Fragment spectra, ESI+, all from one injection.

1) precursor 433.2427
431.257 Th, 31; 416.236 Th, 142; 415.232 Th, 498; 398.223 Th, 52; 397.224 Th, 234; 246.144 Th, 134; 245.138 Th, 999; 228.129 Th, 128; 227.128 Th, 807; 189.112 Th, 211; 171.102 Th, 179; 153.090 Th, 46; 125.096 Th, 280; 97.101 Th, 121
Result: Ion formula probably C21H37O9+. Retention time: 249 s.

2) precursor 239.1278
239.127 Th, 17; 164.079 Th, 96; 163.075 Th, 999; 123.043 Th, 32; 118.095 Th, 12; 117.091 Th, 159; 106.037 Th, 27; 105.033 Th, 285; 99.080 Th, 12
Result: Ion C13H19O4+, likely [M+H]+ of C13H18O4; structure open. Likely class: Benzene and substituted derivatives. Confidence 1.00. Retention time: 238 s.
Possible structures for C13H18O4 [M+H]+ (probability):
- 0.30 1-(2-hydroxypropoxy)propan-2-yl benzoate, CC(O)COCC(C)OC(=O)c1ccccc1
- 0.12 3-(3-hydroxypropoxy)propyl benzoate, O=C(OCCCOCCCO)c1ccccc1
- 0.06 2-(2-hydroxypropoxy)propyl benzoate, CC(O)COC(C)COC(=O)c1ccccc1
- 0.06 1-(1-hydroxypropan-2-yloxy)propan-2-yl benzoate, CC(CO)OCC(C)OC(=O)c1ccccc1
- 0.03 2-(1-hydroxypropan-2-yloxy)propyl benzoate, CC(CO)OC(C)COC(=O)c1ccccc1
- 0.43 none of these

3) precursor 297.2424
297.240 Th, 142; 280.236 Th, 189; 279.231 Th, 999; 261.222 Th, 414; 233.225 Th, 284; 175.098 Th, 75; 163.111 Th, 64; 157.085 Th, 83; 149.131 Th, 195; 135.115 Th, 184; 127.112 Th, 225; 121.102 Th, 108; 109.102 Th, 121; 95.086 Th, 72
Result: Ion formula C18H33O3+; adduct and structure open. Confidence 1.00. Retention time: 288 s.

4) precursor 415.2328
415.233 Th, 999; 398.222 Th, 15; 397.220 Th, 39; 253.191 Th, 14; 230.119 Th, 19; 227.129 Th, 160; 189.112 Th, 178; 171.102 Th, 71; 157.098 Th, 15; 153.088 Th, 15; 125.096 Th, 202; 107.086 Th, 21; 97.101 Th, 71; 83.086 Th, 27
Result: Main product ions: 189.112 C9H17O4+, 171.102 C9H15O3+, 125.096 C8H13O+, 97.101 C7H13+. Ion formula C21H35O8+; adduct and structure open. Confidence 0.96. Retention time: 252 s.

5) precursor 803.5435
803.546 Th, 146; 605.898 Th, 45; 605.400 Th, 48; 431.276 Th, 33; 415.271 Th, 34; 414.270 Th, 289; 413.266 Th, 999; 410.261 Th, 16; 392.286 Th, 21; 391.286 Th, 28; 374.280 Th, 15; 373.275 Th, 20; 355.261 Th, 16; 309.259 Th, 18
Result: Ion formula C48H76NaO8+; adduct and structure open. Likely class: Steroids and steroid derivatives. Confidence 1.00. Retention time: 297 s.

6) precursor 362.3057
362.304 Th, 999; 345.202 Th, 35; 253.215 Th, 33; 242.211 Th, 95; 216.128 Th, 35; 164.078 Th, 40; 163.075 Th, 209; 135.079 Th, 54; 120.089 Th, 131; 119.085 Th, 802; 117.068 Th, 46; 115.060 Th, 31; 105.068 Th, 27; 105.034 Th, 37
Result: Main product ions: 242.211 C14H28NO2+, 163.075 C10H11O2+, 135.079 C9H11O+, 119.085 C9H11+. Ion formula C23H40NO2+; adduct and structure open. Confidence 0.92. Retention time: 264 s.

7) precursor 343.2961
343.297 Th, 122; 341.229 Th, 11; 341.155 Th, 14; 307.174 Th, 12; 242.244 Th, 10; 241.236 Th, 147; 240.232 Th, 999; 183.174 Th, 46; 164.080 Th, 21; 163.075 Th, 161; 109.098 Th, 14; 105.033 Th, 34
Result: Fragments: 240.232 C15H30NO+, 163.075 C10H11O2+. Ion formula C19H39N2O3+; adduct and structure open. Likely class: Carboxylic acids and derivatives. Confidence 1.00. Retention time: 269 s.

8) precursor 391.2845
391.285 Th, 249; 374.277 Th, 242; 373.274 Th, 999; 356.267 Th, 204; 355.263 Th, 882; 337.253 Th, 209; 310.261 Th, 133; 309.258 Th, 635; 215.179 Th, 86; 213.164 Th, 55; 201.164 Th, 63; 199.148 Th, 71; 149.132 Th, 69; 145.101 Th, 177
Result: Fragment formulas: 373.274 C24H37O3+, 355.263 C24H35O2+, 309.258 C23H33+, 215.179 C16H23+, 199.148 C15H19+, 145.101 C11H13+. 12-Ketolithocholic acid, C24H38O4, [M+H]+, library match (level 2). SMILES CC(CCC(=O)O)C1CCC2C3CCC4CC(O)CCC4(C)C3CC(=O)C12C Isomers are not excluded. (Lipids and lipid-like molecules / Steroids and steroid derivatives). Retention time: 296 s.

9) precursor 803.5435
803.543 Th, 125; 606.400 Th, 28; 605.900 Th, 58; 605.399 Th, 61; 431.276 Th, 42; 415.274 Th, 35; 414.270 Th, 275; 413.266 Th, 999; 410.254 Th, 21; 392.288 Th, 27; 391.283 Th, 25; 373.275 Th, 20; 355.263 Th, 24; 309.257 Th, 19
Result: Ion formula C48H76NaO8+; adduct and structure open. Likely class: Steroids and steroid derivatives. Confidence 1.00. Retention time: 296 s.

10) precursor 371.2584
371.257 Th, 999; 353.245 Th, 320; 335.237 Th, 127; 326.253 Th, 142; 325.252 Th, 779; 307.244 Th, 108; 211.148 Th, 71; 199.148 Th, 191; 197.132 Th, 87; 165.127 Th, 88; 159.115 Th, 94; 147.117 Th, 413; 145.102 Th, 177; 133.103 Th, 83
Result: Main product ions: 325.252 C23H33O+, 199.148 C15H19+, 147.117 C11H15+. Ion formula C24H35O3+; adduct and structure open. Likely class: Steroids and steroid derivatives. Confidence 1.00. Retention time: 300 s.
Possible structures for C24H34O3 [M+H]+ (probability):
- 0.10 CC(CCC(=O)O)C1CCC2C3C=CC4C=CCCC4(C)C3CC(=O)C12C (in silico)
- 0.04 3-Oxo-5beta-chola-8(14),11-dien-24-oic Acid, CC(CCC(=O)O)C1CCC2=C3CCC4CC(=O)CCC4(C)C3C=CC21C
- 0.86 none of these

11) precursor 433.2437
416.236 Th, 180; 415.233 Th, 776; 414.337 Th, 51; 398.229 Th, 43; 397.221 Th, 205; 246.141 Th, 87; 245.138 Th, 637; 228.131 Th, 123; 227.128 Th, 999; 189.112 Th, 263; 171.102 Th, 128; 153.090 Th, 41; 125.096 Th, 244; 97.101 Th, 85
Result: Ion formula probably C21H37O9+. Retention time: 251 s.

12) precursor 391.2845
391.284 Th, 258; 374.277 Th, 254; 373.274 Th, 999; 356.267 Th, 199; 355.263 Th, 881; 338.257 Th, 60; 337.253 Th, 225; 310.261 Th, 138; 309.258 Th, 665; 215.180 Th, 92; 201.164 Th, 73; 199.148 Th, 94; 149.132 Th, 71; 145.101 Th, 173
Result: C24H38O4, seen as [M+H]+. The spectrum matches 12-Ketolithocholic acid, CC(CCC(=O)O)C1CCC2C3CCC4CC(O)CCC4(C)C3CC(=O)C12C (MSI level 2). Compound class: Lipids and lipid-like molecules > Steroids and steroid derivatives. Retention time: 296 s.

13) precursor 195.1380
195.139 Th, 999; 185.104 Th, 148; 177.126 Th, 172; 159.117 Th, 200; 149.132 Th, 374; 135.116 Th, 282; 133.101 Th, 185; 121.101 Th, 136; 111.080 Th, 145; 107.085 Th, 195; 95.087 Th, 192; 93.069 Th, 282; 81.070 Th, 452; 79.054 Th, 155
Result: Ion formula C12H19O2+; adduct and structure open. Confidence 1.00. Retention time: 241 s.

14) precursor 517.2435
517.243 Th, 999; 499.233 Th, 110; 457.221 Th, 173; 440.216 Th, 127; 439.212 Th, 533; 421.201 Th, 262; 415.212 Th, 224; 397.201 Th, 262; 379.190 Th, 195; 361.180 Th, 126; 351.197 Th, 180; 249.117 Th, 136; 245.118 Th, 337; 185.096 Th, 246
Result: Assigned ions: 439.212 C26H31O6+, 421.201 C26H29O5+, 397.201 C24H29O5+. Ion C28H37O9+, likely [M+H]+ of C28H36O9; structure open. Confidence 0.95. Retention time: 249 s.

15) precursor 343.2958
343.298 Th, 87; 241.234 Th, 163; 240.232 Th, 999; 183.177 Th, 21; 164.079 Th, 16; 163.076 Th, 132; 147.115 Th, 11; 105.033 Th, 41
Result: Fragments: 240.232 C15H30NO+, 105.033 C7H5O+. Ion formula C19H39N2O3+; adduct and structure open. Likely class: Carboxylic acids and derivatives. Confidence 1.00. Retention time: 270 s.

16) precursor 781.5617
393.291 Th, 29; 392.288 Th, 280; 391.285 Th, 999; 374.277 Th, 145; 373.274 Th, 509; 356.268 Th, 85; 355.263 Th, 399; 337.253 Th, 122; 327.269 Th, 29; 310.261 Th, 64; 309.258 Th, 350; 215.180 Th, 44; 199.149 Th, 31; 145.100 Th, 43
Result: Ion formula C48H77O8+; adduct and structure open. Likely class: Steroids and steroid derivatives. Confidence 1.00. Retention time: 297 s.

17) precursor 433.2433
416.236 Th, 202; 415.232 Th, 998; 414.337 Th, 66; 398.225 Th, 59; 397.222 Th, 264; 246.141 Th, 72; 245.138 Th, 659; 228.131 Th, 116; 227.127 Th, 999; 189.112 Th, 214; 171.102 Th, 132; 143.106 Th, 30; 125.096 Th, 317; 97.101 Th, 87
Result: Ion formula probably C21H37O9+. Retention time: 252 s.

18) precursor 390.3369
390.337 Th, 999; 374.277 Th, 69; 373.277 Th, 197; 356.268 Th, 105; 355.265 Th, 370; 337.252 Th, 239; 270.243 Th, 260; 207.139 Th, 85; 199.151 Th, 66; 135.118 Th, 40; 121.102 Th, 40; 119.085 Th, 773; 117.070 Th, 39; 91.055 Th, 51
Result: Fragments: 270.243 C16H32NO2+, 119.085 C9H11+, 91.055 C7H7+. Ion formula C25H44NO2+; adduct and structure open. Confidence 0.90. Retention time: 292 s.

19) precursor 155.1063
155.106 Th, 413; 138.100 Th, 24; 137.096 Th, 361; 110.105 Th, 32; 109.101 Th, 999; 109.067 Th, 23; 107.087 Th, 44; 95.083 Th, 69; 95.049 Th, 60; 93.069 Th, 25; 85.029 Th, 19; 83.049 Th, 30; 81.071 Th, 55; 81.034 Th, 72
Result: Ion C9H15O2+, likely [M+H]+ of C9H14O2; structure open. Confidence 0.98. Retention time: 250 s.
Possible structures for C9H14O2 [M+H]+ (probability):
- 0.43 2-nonen-4-olide, CCCCCC1C=CC(=O)O1
- 0.05 2-butan-2-yl-2,3-dihydropyran-6-one, CCC(C)C1CC=CC(=O)O1
- 0.03 2-butyl-3-methyl-2H-furan-5-one, CCCCC1OC(=O)C=C1C
- 0.49 none of these

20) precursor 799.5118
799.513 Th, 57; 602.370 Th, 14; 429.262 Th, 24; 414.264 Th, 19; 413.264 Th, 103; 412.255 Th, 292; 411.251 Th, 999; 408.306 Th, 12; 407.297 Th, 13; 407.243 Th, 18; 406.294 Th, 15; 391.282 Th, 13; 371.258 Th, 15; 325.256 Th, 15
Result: Main product ions: 413.264 C24H38NaO4+, 411.251 C24H36NaO4+. Ion formula C48H72NaO8+; adduct and structure open. Likely class: Steroids and steroid derivatives. Confidence 1.00. Retention time: 300 s.

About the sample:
Organism: Homo sapiens
Mass spectrometer: maXis
Preparation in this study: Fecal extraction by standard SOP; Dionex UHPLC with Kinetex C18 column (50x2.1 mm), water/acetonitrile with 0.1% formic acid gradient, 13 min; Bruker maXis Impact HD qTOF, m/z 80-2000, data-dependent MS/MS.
Run details: material: feces
Project: Danone fermentation study
Tags: fecal, fermentation, fermented foods
